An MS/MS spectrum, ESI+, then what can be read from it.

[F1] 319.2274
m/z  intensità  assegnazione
81.0707  14  C6H9+
95.0498  10  C6H7O+
95.0863  22  C7H11+
107.0862  13  C8H11+
109.1018  15  C8H13+
121.1019  11  C9H13+ loss of C11H18O3
191.1440  15  C13H19O+ loss of C7H12O2
283.2071  31  C20H27O+ loss of 2 H2O
301.2167  100  C20H29O2+ loss of H2O
319.2269  94  precursor
ID: Composition C20H31O3+; not identified further. RT = 15.5 min

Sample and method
Sample origin: Pseudomonas fluorescens
Acquired on: Q Exactive
Study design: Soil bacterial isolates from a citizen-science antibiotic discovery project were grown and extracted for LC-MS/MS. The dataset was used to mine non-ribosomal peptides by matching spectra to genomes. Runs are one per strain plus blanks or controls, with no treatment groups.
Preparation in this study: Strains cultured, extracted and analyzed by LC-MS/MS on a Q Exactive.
Strain: Pf3
Project: Tiny Earth JGI strains Batch 1
MassIVE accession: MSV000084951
